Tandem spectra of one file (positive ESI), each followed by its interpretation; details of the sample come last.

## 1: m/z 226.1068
180.101/100 C10H14NO2+ (CH2O2 lost)
208.096/46 C11H14NO3+ (H2O lost)
167.070/44 C9H11O3+ (C2H5NO lost)
108.044/34 C6H6NO+
101.059/26 C5H9O2+
150.091/21 C9H12NO+ (C2H4O3 lost)
80.049/13 C5H6N+
122.060/10 C7H8NO+
162.091/10 C10H12NO+ (CH2O2 + H2O lost)
120.080/9 C8H10N+
55.054/9 C4H7+
83.049/6 C5H7O+
148.075/6 C9H10NO+ (C2H6O3 lost)
181.105/6
Assignment: Likely formula C11H15NO4 ([M+H]+, ion C11H16NO4+). Estimated probability 0.99. Elutes at 2.7 min.
Possible structures for C11H15NO4 [M+H]+ (probability): 11% 5-[2-formyl-5-(hydroxymethyl)pyrrol-1-yl]pentanoic acid, O=Cc1ccc(CO)n1CCCCC(=O)O (in silico); 89% not listed

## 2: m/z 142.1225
60.045/100 C2H6NO+ (C6H10 lost)
142.122/81 C8H16NO+ precursor
83.085/28 C6H11+ (C2H5NO lost)
120.023/16
125.023/11
55.054/9 C4H7+ (C4H9NO lost)
115.039/7
100.039/7
97.028/6
97.065/5 C6H9O+ (C2H7N lost)
113.964/5
118.962/4
124.039/3
81.070/3
Assignment: Likely formula C8H15NO ([M+H]+, ion C8H16NO+). Estimated probability 0.92. Elutes at 2.9 min.
Possible structures for C8H15NO [M+H]+ (probability): 47% N-Cyclohexylacetamide, CC(=O)NC1CCCCC1; 53% not listed

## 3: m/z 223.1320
181.085/100 C10H13O3+ (C3H6 lost)
181.122/92 C11H17O2+ (C2H2O lost)
183.101/86 C10H15O3+ (C3H4 lost)
123.080/83 C8H11O+
159.969/82
205.085/72
113.963/64
141.958/53
163.111/50 C11H15O+ (C2H4O2 lost)
223.132/49 C13H19O3+ precursor
111.044/47 C6H7O2+
149.023/42
152.070/38
149.059/36 C9H9O2+ (C4H10O lost)
Assignment: Composition C13H19O3+; not identified further. Estimated probability 0.99. Elutes at 3.0 min.

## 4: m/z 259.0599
259.060/100 C14H11O5+ precursor
231.065/11 C13H11O4+ (CO lost)
203.070/4 C12H11O3+ (C2O2 lost)
113.059/4
236.033/1
175.075/1 C11H11O2+ (C3O3 lost)
57.070/1
241.049/1 C14H9O4+ (H2O lost)
165.088/1
151.072/1
213.055/1 C13H9O3+ (CH2O2 lost)
125.961/1
95.049/1 C6H7O+
183.102/1
Assignment: Likely formula C14H10O5 ([M+H]+, ion C14H11O5+). Estimated probability 0.82. Elutes at 2.9 min.
Possible structures for C14H10O5 [M+H]+ (probability): 8% CC1=CC(=C2C(=O)Oc3cc(C)c(O)cc32)OC1=O; 4% Alternariol, Cc1cc(O)cc2oc(=O)c3c(O)cc(O)cc3c12; 88% not listed

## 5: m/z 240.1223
198.112/100 C10H16NO3+ (C2H2O lost)
199.115/21
153.091/12 C9H13O2+ (C3H5NO2 lost)
181.085/11 C10H13O3+ (C2H5NO lost)
240.122/9 C12H18NO4+ precursor
114.091/8 C6H12NO+
221.080/8
142.049/6 C6H8NO3+ (C6H10O lost)
180.101/6 C10H14NO2+ (C2H4O2 lost)
125.023/5 C6H5O3+
139.039/5 C7H7O3+
125.059/4 C7H9O2+
115.075/4
163.074/4
Assignment: Likely formula C12H17NO4 ([M+H]+, ion C12H18NO4+). Estimated probability 0.95. Elutes at 2.6 min.

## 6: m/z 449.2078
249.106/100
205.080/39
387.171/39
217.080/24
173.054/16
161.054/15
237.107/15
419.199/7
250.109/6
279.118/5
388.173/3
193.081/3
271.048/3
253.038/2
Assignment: No confident match or formula. Elutes at 2.6 min.

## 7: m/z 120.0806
120.081/100 C8H10N+ precursor
92.049/48 C6H6N+ (C2H4 lost)
103.054/18 C8H7+ (NH3 lost)
93.070/14 C7H9+ (HCN lost)
91.054/13 C7H7+ (CH3N lost)
65.039/8 C5H5+ (C3H5N lost)
79.054/3 C6H7+ (C2H3N lost)
93.053/2
95.049/2
110.060/1
105.070/1
60.044/1
Assignment: Composition C8H10N+; not identified further. Estimated probability 1.00. Elutes at 2.9 min.

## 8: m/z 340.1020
263.054/100 C13H11O6+ (C2H7NO2 lost)
305.065/71 C15H13O7+ (H2O + NH3 lost)
219.065/40 C12H11O4+
116.070/29
323.075/24 C15H15O8+ (NH3 lost)
249.107/22
221.044/20 C11H9O5+
279.117/19
217.080/14
298.273/12
264.057/8
197.128/6
306.068/6
60.044/5
Assignment: Composition C15H18NO8+; not identified further. Estimated probability 1.00. Elutes at 3.0 min.

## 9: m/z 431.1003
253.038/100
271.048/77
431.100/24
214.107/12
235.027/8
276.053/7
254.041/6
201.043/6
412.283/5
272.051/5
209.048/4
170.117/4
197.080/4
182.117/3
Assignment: No confident match or formula. Elutes at 2.6 min.

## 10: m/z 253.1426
253.142/100 C14H21O4+ precursor
189.127/88 C13H17O+ (CH2O2 + H2O lost)
207.137/80 C13H19O2+ (CH2O2 lost)
235.132/64 C14H19O3+ (H2O lost)
217.122/26 C14H17O2+ (2 H2O lost)
167.070/25 C9H11O3+ (C5H10O lost)
211.144/22
179.142/20 C12H19O+ (C2H2O3 lost)
167.106/19 C10H15O2+ (C4H6O2 lost)
161.132/17 C12H17+ (C2H4O4 lost)
153.091/17 C9H13O2+
97.065/16 C6H9O+
139.075/15 C8H11O2+
191.142/15 C13H19O+ (CH2O3 lost)
Assignment: Likely formula C14H20O4 ([M+H]+, ion C14H21O4+). Estimated probability 0.90. Elutes at 2.7 min.

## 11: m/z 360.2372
360.237/100 C18H34NO6+ precursor
146.117/81 C7H16NO2+
102.091/49 C5H12NO+
123.116/29 C9H15+
159.065/18 C7H11O4+
106.086/11 C4H12NO2+
81.070/10 C6H9+
260.149/9 C12H22NO5+
62.060/8 C2H8NO+
84.081/5 C5H10N+
115.038/5 C5H7O3+
278.050/4
220.118/4 C9H18NO5+
172.133/4 C9H18NO2+
Assignment: Likely formula C18H33NO6 ([M+H]+, ion C18H34NO6+). Estimated probability 0.97. Elutes at 2.7 min.
Possible structures for C18H33NO6 [M+H]+ (probability): 4% COC(=O)CCC(=O)OC1CC(C)(C)N(OCC(C)(C)O)C(C)(C)C1; 3% CC(C)(O)CON1C(C)(C)CC(OC(=O)CCCC(=O)O)CC1(C)C; 3% CC1(C)CC(O)CC(C)(C)N1CCOCCOC(=O)CCCC(=O)O (in silico); 90% not listed

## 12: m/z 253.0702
235.060/100 C12H11O5+ (H2O lost)
151.039/43 C8H7O3+
193.049/15 C10H9O4+ (C2H4O2 lost)
161.059/11 C10H9O2+ (C2H4O4 lost)
211.144/9
236.063/8
86.096/7
167.070/7 C9H11O3+ (C3H2O3 lost)
236.091/4
125.059/4
149.059/3
253.070/3 C12H13O6+ precursor
152.042/2
191.069/2
Assignment: Likely formula C12H12O6 ([M+H]+, ion C12H13O6+). Estimated probability 0.99. Elutes at 2.8 min.
Possible structures for C12H12O6 [M+H]+ (probability): 10% Cc1cc(O)cc2c1C(=O)CC(O)(CC(=O)O)O2 (in silico); 6% 5-(2,4-dihydroxy-6-methylphenyl)-3,5-dioxopentanoic acid, Cc1cc(O)cc(O)c1C(=O)CC(=O)CC(=O)O; 6% CC1(O)CC(=O)c2c(CC(=O)O)cc(O)cc2O1 (in silico); 78% not listed

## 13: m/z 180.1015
180.101/100 C10H14NO2+ precursor
80.049/31 C5H6N+
150.091/24 C9H12NO+ (CH2O lost)
101.060/16 C5H9O2+ (C5H5N lost)
121.064/12 C8H9O+ (C2H5NO lost)
135.080/8 C9H11O+ (CH3NO lost)
93.070/8 C7H9+ (C3H5NO2 lost)
55.054/8 C4H7+
107.085/7 C8H11+ (C2H3NO2 lost)
120.044/7 C7H6NO+ (C3H8O lost)
163.075/6 C10H11O2+ (NH3 lost)
95.049/5 C6H7O+ (C4H7NO lost)
83.049/5 C5H7O+ (C5H7NO lost)
123.044/5 C7H7O2+ (C3H7N lost)
Assignment: Composition C10H14NO2+; not identified further. Estimated probability 0.99. Elutes at 2.8 min.

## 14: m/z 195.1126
195.112/100 C10H15N2O2+ precursor
149.107/87 C9H13N2+ (CH2O2 lost)
177.102/53 C10H13N2O+ (H2O lost)
178.086/27 C10H12NO2+ (NH3 lost)
123.091/20 C7H11N2+ (C3H4O2 lost)
177.054/19
165.088/8
113.963/8
150.091/7 C9H12NO+ (CH3NO lost)
135.044/5 C8H7O2+ (C2H8N2 lost)
131.974/5
150.110/5
122.096/4 C8H12N+ (C2H3NO2 lost)
136.039/4 C7H6NO2+ (C3H9N lost)
Assignment: Composition C10H15N2O2+; not identified further. Estimated probability 0.99. Elutes at 2.6 min.
Possible structures for C10H14N2O2 [M+H]+ (probability): 11% 3-ethyl-4-(1H-imidazol-5-ylmethyl)oxolan-2-one, CCC1C(=O)OCC1Cc1cnc[nH]1; 7% Laccarin, CC(O)=C1C(O)=NC2C1=NCCC2C; 4% 3-(4,5,6,7-tetrahydro-1H-benzimidazol-2-yl)propanoic acid, O=C(O)CCc1nc2c([nH]1)CCCC2; 78% not listed

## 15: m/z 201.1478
69.070/100 C5H9+
137.132/66 C10H17+ (CH2O2 + H2O lost)
57.070/61 C4H9+
99.080/38 C6H11O+
165.091/37
95.085/34 C7H11+
155.096/33
83.085/27 C6H11+
122.030/27
81.070/26 C6H9+
131.036/26
139.111/25 C9H15O+ (C2H6O2 lost)
183.104/22
183.137/21 C11H19O2+ (H2O lost)
Assignment: Composition C11H21O3+; not identified further. Estimated probability 0.99. Elutes at 2.7 min.
Possible structures for C11H20O3 [M+H]+ (probability): 14% 9-acetyl pelargonic acid, CC(=O)CCCCCCCCC(=O)O; 4% 8-(3-methyloxiran-2-yl)octanoic acid, CC1OC1CCCCCCCC(=O)O; 82% not listed

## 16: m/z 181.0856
181.085/100 C10H13O3+ precursor
121.065/32 C8H9O+ (C2H4O2 lost)
135.080/24 C9H11O+ (CH2O2 lost)
93.070/22 C7H9+ (C3H4O3 lost)
163.075/18 C10H11O2+ (H2O lost)
80.049/14
139.075/12 C8H11O2+ (C2H2O lost)
107.085/11 C8H11+ (C2H2O3 lost)
150.091/9
109.065/8 C7H9O+ (C3H4O2 lost)
123.044/8 C7H7O2+ (C3H6O lost)
55.054/7 C4H7+
101.059/7 C5H9O2+ (C5H4O lost)
122.073/7 C8H10O+•
Assignment: Composition C10H13O3+; not identified further. Estimated probability 1.00. Elutes at 2.7 min.

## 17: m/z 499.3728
499.373/100 C27H51N2O6+ precursor
116.107/80 C6H14NO+
102.091/60 C5H12NO+
123.116/12 C9H15+
302.195/6 C15H28NO5+
84.081/6 C5H10N+
184.170/5 C11H22NO+
198.185/5 C12H24NO+
76.075/3
142.122/3
128.106/3
316.210/2
424.304/2
453.082/2
Assignment: Likely formula C27H50N2O6 ([M+H]+, ion C27H51N2O6+). Estimated probability 0.97. Elutes at 2.6 min.

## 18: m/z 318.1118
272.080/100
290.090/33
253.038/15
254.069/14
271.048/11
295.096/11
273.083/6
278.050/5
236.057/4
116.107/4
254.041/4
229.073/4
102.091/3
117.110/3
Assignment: Unknown. Elutes at 2.8 min.

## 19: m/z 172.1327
109.101/100 C8H13+ (CH5NO2 lost)
148.977/54
67.054/46 C5H7+
150.014/18
130.966/17
125.961/12
155.106/11 C9H15O2+ (NH3 lost)
89.071/10
119.085/8 C9H11+ (2 H2O + NH3 lost)
122.019/8
83.085/7 C6H11+ (C3H7NO2 lost)
107.950/7
81.070/7 C6H9+ (C3H9NO2 lost)
95.085/7 C7H11+ (C2H7NO2 lost)
Assignment: Likely formula C9H14O2 ([M+NH4]+, ion C9H18NO2+). Estimated probability 0.93. Elutes at 2.8 min.

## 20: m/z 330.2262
116.107/100 C6H14NO+
330.226/46 C17H32NO5+ precursor
123.116/27 C9H15+
76.076/11 C3H10NO+
81.070/8 C6H9+
115.039/5 C5H7O3+
84.081/5 C5H10N+
142.122/4 C8H16NO+
267.015/4
117.110/3
109.101/2
Assignment: Likely formula C17H31NO5 ([M+H]+, ion C17H32NO5+). Class: Fatty Acyls. Estimated probability 0.97. Elutes at 2.7 min.
Possible structures for C17H31NO5 [M+H]+ (probability): 9% COCCN1C(C)(C)CC(OC(=O)CCCC(=O)O)CC1(C)C (in silico); 6% COCCN1C(C)(C)CC(OC(=O)CCC(=O)OC)CC1(C)C (in silico); 85% not listed

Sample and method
Organism or sample type: Alternaria
MS platform: Q Exactive
Extract: ethyl acetate
Method: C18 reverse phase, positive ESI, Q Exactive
Time: 3 weeks
Material: fungal culture extract
Title: Chemical and Genetic Fungal Diversity
